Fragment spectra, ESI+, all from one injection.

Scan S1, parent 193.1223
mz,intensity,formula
55.0544,25,
59.0492,142,C3H7O+
67.0541,34,
79.0541,83,C6H7+
81.0696,30,
91.0646,26,
93.0698,28,
105.0698,265,C8H9+ (C4H8O2 lost)
107.0854,87,C8H11+ (C4H6O2 lost)
119.0853,67,C9H11+ (C3H6O2 lost)
120.8689,22,
131.0852,100,C10H11+ (C2H6O2 lost)
133.1010,999,C10H13+ (C2H4O2 lost)
137.0599,21,
146.0598,58,
147.0630,40,
147.0807,21,
147.1166,239,C11H15+ (CH2O2 lost)
151.1116,21,
165.1277,30,
175.1112,95,C12H15O+ (H2O lost)
193.1219,273,C12H17O2+ (precursor)
Result: The ion is C12H17O2+. Estimated probability 1.00. Observed at 249 s.

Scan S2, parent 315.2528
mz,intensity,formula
51.9363,35,
55.0544,160,C4H7+
57.0700,69,C4H9+
67.0542,126,C5H7+
69.0697,380,C5H9+
70.0650,75,
73.0651,53,C4H9O+
79.0540,116,C6H7+
81.0697,249,C6H9+
83.0490,104,C5H7O+
84.0807,136,
86.0962,54,
91.0549,53,C7H7+
91.0686,47,
93.0698,309,C7H9+
95.0853,110,C7H11+
97.0647,160,C6H9O+
97.1010,213,C7H13+
107.0854,105,C8H11+
111.1168,74,C8H15+
114.0664,52,
120.0805,143,
121.0839,113,
121.1008,628,C9H13+
139.1115,600,C9H15O+
149.0595,88,
149.0964,83,C10H13O+
157.1217,97,C9H17O2+
203.1275,999,C10H19O4+
228.1964,46,
259.1902,397,C14H27O4+ (C4H8 lost)
259.9474,59,
284.7154,50,
Result: [M+H]+ of Dibutyl sebacate (C18H34O4); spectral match. CCCCOC(=O)CCCCCCCCC(=O)OCCCC. (Fatty Acyls). Observed at 248 s.

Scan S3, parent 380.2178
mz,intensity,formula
56.0495,114,C3H6N+
58.0652,48,C3H8N+
69.0700,52,C5H9+
70.0650,72,C4H8N+
70.8979,50,
74.0599,299,C3H8NO+
84.0804,58,C5H10N+
86.0963,766,C5H12N+
101.0710,128,C4H9N2O+
120.0805,190,C8H10N+
142.1225,121,C8H16NO+
143.1166,75,
166.0863,70,C9H12NO2+
187.1439,999,C9H19N2O2+
204.8450,56,
215.1390,352,C10H19N2O3+
351.1145,64,
Result: Ion C19H30N3O5+, likely [M+H]+ of C19H29N3O5; structure open. Likely class: Polypeptides. Estimated probability 0.98. Observed at 249 s.
Structure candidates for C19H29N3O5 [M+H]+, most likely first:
  Thr-Ile-Phe, CCC(C)C(NC(=O)C(N)C(C)O)C(=O)NC(Cc1ccccc1)C(=O)O: 0.44
  Thr-Leu-Phe, CC(C)CC(NC(=O)C(N)C(C)O)C(=O)NC(Cc1ccccc1)C(=O)O: 0.07
  something else: 0.49

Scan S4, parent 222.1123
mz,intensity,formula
58.0652,514,C3H8N+
59.0731,69,
60.0810,35,C3H10N+
88.0244,29,
107.0490,100,C7H7O+
118.0410,132,C8H6O+•
119.0490,474,C8H7O+
121.1008,70,C9H13+
131.0500,30,
135.0438,290,C8H7O2+ (C4H9NO lost)
162.0543,37,C9H8NO2+ (C3H8O lost)
163.0381,189,C9H7O3+ (C3H9N lost)
178.1222,343,C11H16NO+ (CO2 lost)
183.9085,33,
222.1120,999,C12H16NO3+ (precursor)
Result: The ion is C12H16NO3+. Estimated probability 1.00. Observed at 238 s.

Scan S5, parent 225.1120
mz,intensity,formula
55.0181,27,
55.0544,46,C4H7+
58.0653,103,
60.0809,75,
65.9839,27,
67.0541,43,C5H7+
79.0540,158,C6H7+
80.0575,68,
81.0698,30,
91.0659,57,
92.0575,77,
93.0698,460,C7H9+
94.0731,246,
95.0490,102,C6H7O+
95.0853,52,C7H11+
105.0445,32,
105.0698,75,C8H9+
107.0853,39,
117.0698,94,C9H9+
119.0491,59,C8H7O+
119.0854,999,C9H11+
121.0652,123,C8H9O+
122.0679,118,
125.0593,50,C7H9O2+
133.1011,205,C10H13+ (C2H4O4 lost)
137.0961,343,C9H13O+ (C3H4O3 lost)
147.0802,66,C10H11O+ (C2H6O3 lost)
151.1114,36,
161.0960,219,C11H13O+ (CH2O2 + H2O lost)
165.0542,164,C9H9O3+ (C3H8O lost)
165.0910,263,C10H13O2+ (C2H4O2 lost)
166.0580,190,
179.0699,41,C10H11O3+ (C2H6O lost)
179.1064,361,C11H15O2+ (CH2O2 lost)
189.0905,66,C12H13O2+ (2 H2O lost)
207.1012,68,C12H15O3+ (H2O lost)
Result: The ion is C12H17O4+. Estimated probability 0.99. Observed at 245 s.

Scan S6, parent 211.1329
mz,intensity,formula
55.0543,73,C4H7+
57.0698,60,C4H9+
67.0541,116,C5H7+
69.0698,218,C5H9+
71.0491,97,C4H7O+
79.0541,106,C6H7+
81.0334,64,
81.0697,181,C6H9+
83.0490,100,C5H7O+
85.0646,67,C5H9O+
91.0624,80,
91.0676,70,
93.0698,179,C7H9+
95.0489,93,C6H7O+
95.0853,107,C7H11+
98.0600,47,
105.0697,259,C8H9+
107.0853,185,C8H11+
109.0647,164,C7H9O+
109.1007,63,C8H13+
119.0854,111,C9H11+ (C3H8O3 lost)
121.1016,69,C9H13+ (C3H6O3 lost)
123.1168,86,C9H15+ (C3H4O3 lost)
131.0854,48,C10H11+ (C2H8O3 lost)
133.1009,999,C10H13+ (C2H6O3 lost)
137.0595,120,C8H9O2+ (C4H10O lost)
147.1165,362,C11H15+ (CH2O2 + H2O lost)
151.1116,492,C10H15O+ (C2H4O2 lost)
153.0915,51,
155.0697,220,C8H11O3+ (C4H8 lost)
157.1016,79,C12H13+ (3 H2O lost)
165.1267,88,C11H17O+ (CH2O2 lost)
175.1111,125,C12H15O+ (2 H2O lost)
193.1223,332,C12H17O2+ (H2O lost)
196.9005,52,
211.1303,297,C12H19O3+ (precursor)
Result: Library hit: Jasmonic acid; C12H18O3; [M+H]+; CCC=CCC1C(=O)CCC1CC(=O)O. Belongs to Fatty Acyls. Observed at 248 s.

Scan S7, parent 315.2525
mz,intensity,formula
55.0544,168,C4H7+
57.0333,62,C3H5O+
57.0700,83,C4H9+
67.0541,117,C5H7+
69.0697,385,C5H9+
70.0652,411,
79.0540,140,C6H7+
81.0698,309,C6H9+
83.0489,62,C5H7O+
84.0804,55,
93.0700,270,C7H9+
95.0854,150,C7H11+
97.0647,133,C6H9O+
97.1010,213,C7H13+
100.9725,47,
103.9358,47,
107.0853,96,C8H11+
121.1011,638,C9H13+
123.0796,55,C8H11O+
125.0974,50,
131.0858,97,C10H11+
137.0599,55,
139.1117,517,C9H15O+
149.0960,105,C10H13O+
156.1021,74,
157.1211,72,C9H17O2+
184.0968,85,
203.1273,999,C10H19O4+
220.8391,59,
259.1895,494,C14H27O4+ (C4H8 lost)
295.1841,53,
305.3285,50,
Result: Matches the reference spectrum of Dibutyl sebacate. Formula C18H34O4, ion [M+H]+, structure CCCCOC(=O)CCCCCCCCC(=O)OCCCC. (Fatty Acyls). Observed at 252 s.

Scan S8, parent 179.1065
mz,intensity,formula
59.0494,21,
67.0542,22,C5H7+
79.0540,52,C6H7+
91.0651,25,
95.0491,20,C6H7O+ (C5H8O lost)
105.0699,124,C8H9+ (C3H6O2 lost)
117.0697,56,C9H9+ (C2H6O2 lost)
119.0854,999,C9H11+ (C2H4O2 lost)
128.9505,32,
133.1011,310,C10H13+ (CH2O2 lost)
137.0958,129,C9H13O+ (C2H2O lost)
146.9611,35,
161.0962,119,C11H13O+ (H2O lost)
179.1060,194,C11H15O2+ (precursor)
Result: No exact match. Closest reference: 3-hydroxy-4,6-nonadienoic acid, CCC=CC=CC(O)CC(=O)O ([M+H-H2O]+ 153.0910), shifted by +26.0157 (+C2H2). 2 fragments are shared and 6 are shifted. Ion formula C11H15O2+. Probably C2H2 more (two carbons and a double bond); the site is not known. The formula is firmer than the structure. Co-elutes with S5, which gives this ion as a fragment: possibly formed in the source. Observed at 245 s.

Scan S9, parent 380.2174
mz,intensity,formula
56.0496,61,C3H6N+
58.0653,45,C3H8N+
69.0698,50,C5H9+
70.0648,22,
72.0806,51,C4H10N+
73.0395,23,
74.0599,321,C3H8NO+
84.0442,45,C4H6NO+
86.0963,645,C5H12N+
101.0707,219,C4H9N2O+
120.0806,137,C8H10N+
124.1120,51,C8H14N+
126.0910,26,
142.1224,126,C8H16NO+
143.1172,40,C7H15N2O+
166.0865,66,C9H12NO2+
187.1439,999,C9H19N2O2+
215.1389,324,C10H19N2O3+
Result: Ion C19H30N3O5+, likely [M+H]+ of C19H29N3O5; structure open. Likely class: Polypeptides. Estimated probability 0.99. Observed at 245 s.
Structure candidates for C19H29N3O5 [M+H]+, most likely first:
  Thr-Ile-Phe, CCC(C)C(NC(=O)C(N)C(C)O)C(=O)NC(Cc1ccccc1)C(=O)O: 0.44
  Thr-Leu-Phe, CC(C)CC(NC(=O)C(N)C(C)O)C(=O)NC(Cc1ccccc1)C(=O)O: 0.07
  something else: 0.49

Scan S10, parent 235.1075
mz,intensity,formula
91.0540,13,
118.0649,67,C8H8N+
120.0807,24,
131.0728,14,
145.0757,95,C9H9N2+ (C3H6O3 lost)
146.0836,14,
146.0963,17,
147.0914,306,C9H11N2+ (C3H4O3 lost)
161.1071,96,C10H13N2+ (C2H2O3 lost)
173.0706,142,C10H9N2O+ (C2H6O2 lost)
174.0785,24,
189.1019,124,C11H13N2O+ (CH2O2 lost)
191.0811,616,C10H11N2O2+ (C2H4O lost)
202.0740,24,
217.0967,554,C12H13N2O2+ (H2O lost)
235.1072,999,C12H15N2O3+ (precursor)
Result: The ion is C12H15N2O3+. Likely class: Diazanaphthalenes. Estimated probability 1.00. Observed at 251 s.

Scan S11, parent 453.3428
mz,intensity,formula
55.0544,20,
69.0697,166,C5H9+
70.0650,38,C4H8N+
79.0540,42,C6H7+
84.0807,27,
86.0960,22,
91.0611,24,
96.0806,410,C6H10N+
97.0645,22,
113.1071,182,C6H13N2+
114.0912,879,C6H12NO+
115.0748,22,
208.1805,26,
209.1646,402,C12H21N2O+
226.1910,113,C12H24N3O+
227.1749,62,C12H23N2O2+
228.1587,96,C12H22NO3+
322.2480,218,C18H32N3O2+
339.2752,28,
340.2592,36,C18H34N3O3+
435.3322,346,C24H43N4O3+ (H2O lost)
453.3425,999,C24H45N4O4+ (precursor)
Result: The ion is C24H45N4O4+. Likely class: Lactams. Estimated probability 0.99. Observed at 248 s.

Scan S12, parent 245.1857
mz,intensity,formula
55.0544,50,C4H7+
69.0699,59,C5H9+
72.0806,439,C4H10N+
81.0694,22,
86.0963,999,C5H12N+
121.1006,52,C9H13+
132.1019,51,C6H14NO2+
146.1173,136,C7H16NO2+ (C5H9NO lost)
245.1854,96,C12H25N2O3+ (precursor)
Result: Ion C12H25N2O3+, likely [M+H]+ of C12H24N2O3; structure open. Likely class: Carboxylic acids and derivatives. Estimated probability 0.98. Observed at 251 s.

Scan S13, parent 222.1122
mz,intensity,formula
58.0652,302,C3H8N+
59.0731,40,
79.0539,23,
91.0599,39,
91.0661,90,
107.0489,65,C7H7O+
116.9824,22,
118.0411,110,C8H6O+•
119.0491,297,C8H7O+
134.0599,54,C8H8NO+ (C4H8O2 lost)
135.0439,218,C8H7O2+ (C4H9NO lost)
144.0440,44,C9H6NO+ (C3H10O2 lost)
148.0394,24,
162.0547,999,C9H8NO2+ (C3H8O lost)
163.0388,127,C9H7O3+ (C3H9N lost)
178.1223,200,C11H16NO+ (CO2 lost)
190.0497,86,
222.1120,605,C12H16NO3+ (precursor)
Result: The ion is C12H16NO3+. Estimated probability 0.98. Observed at 253 s.

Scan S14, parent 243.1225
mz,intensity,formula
55.0178,24,
61.0284,21,
67.0541,22,
70.0651,24,
79.0540,48,C6H7+
81.0697,51,C6H9+
91.0655,77,
93.0700,55,C7H9+
95.0488,26,
95.0856,31,
105.0696,72,C8H9+
107.0852,32,
109.1008,29,
117.0698,92,C9H9+
119.0854,999,C9H11+
121.1010,32,
125.0594,64,C7H9O2+
133.1011,251,C10H13+
137.0958,267,C9H13O+
147.0804,69,C10H11O+ (C2H8O4 lost)
161.0958,304,C11H13O+ (CH6O4 lost)
165.0909,417,C10H13O2+ (C2H6O3 lost)
179.1064,825,C11H15O2+ (CH2O2 + H2O lost)
189.0906,111,C12H13O2+ (3 H2O lost)
207.1016,141,C12H15O3+ (2 H2O lost)
225.1111,196,C12H17O4+ (H2O lost)
226.0637,25,
Result: The ion is C12H19O5+. Estimated probability 1.00. Observed at 244 s.

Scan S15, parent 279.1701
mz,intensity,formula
86.0963,801,C5H12N+
103.0541,46,C8H7+
120.0806,999,C8H10N+
149.0232,33,
166.0860,70,C9H12NO2+
233.1638,22,
279.1697,102,C15H23N2O3+ (precursor)
Result: C15H22N2O3, seen as [M+H]+. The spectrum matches H-Leu-Phe-OH, c1ccccc1CC(NC(=O)C(N)CC(C)C)C(=O)O (MSI level 2). Isomers are not excluded. Class: Carboxylic acids and derivatives. Observed at 244 s.

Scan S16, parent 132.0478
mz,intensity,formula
72.0443,858,C3H6NO+ (C2H4S lost)
86.0963,103,
132.0476,999,C5H10NOS+ (precursor)
Result: The ion is C5H10NOS+. Possibly formed in the source. Estimated probability 0.92. Observed at 241 s.

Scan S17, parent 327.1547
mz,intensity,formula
69.0699,167,C5H9+
70.0652,57,C4H8N+
73.0646,36,
80.0492,63,C5H6N+
84.0803,39,
94.0652,53,C6H8N+
98.9840,49,
108.0442,118,C6H6NO+
110.0597,42,C6H8NO+
111.0442,37,
118.0286,76,C7H4NO+
122.0599,65,C7H8NO+
132.0444,77,C8H6NO+
134.0592,45,C8H8NO+
135.0549,76,C7H7N2O+
136.0392,141,C7H6NO2+
138.0552,53,C7H8NO2+
150.0549,95,C8H8NO2+
160.0390,83,C9H6NO2+
166.0498,116,C8H8NO3+
178.1227,183,C11H16NO+
194.1172,83,C11H16NO2+
222.1120,496,C12H16NO3+
224.1281,239,C12H18NO3+
232.0956,59,C13H14NO3+ (C2H9NO3 lost)
234.1126,41,C13H16NO3+ (C2H7NO3 lost)
237.1230,46,C12H17N2O3+ (C3H6O3 lost)
246.1125,36,
249.1241,176,
250.1070,890,C13H16NO4+ (C2H7NO2 lost)
264.1227,268,C14H18NO4+ (CH5NO2 lost)
267.1334,530,C13H19N2O4+ (C2H4O2 lost)
274.1071,388,C15H16NO4+ (2 H2O + NH3 lost)
291.1340,117,C15H19N2O4+ (2 H2O lost)
292.1174,999,C15H18NO5+ (H2O + NH3 lost)
309.1422,38,
Result: Ion C15H23N2O6+, likely [M+H]+ of C15H22N2O6; structure open. Estimated probability 0.86. Observed at 246 s.

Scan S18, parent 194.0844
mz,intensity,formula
58.0652,69,C3H8N+
59.0493,33,
72.0443,999,C3H6NO+
88.0214,223,C3H6NS+
89.0595,79,C4H9O2+
91.0640,20,
106.0320,288,C3H8NOS+ (C4H8O2 lost)
106.0731,21,
107.0490,41,C7H7O+ (H9NO2S lost)
132.0476,990,C5H10NOS+ (C2H6O2 lost)
133.1011,87,
134.1043,61,
135.0438,222,
147.1161,24,
Result: Ion C7H16NO3S+, likely [M+H]+ of C7H15NO3S; structure open. Estimated probability 0.94. Observed at 242 s.
Structure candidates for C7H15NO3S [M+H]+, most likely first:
  CN(C)C(=S)OCCOCCO (in silico): 0.10
  CC(OCCO)SC(=O)N(C)C (in silico): 0.03
  something else: 0.87

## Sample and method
Species: Mus musculus
Mass spectrometer: Q Exactive
Sample: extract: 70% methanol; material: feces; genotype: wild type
Dataset: BAAT knockout mouse metabolome
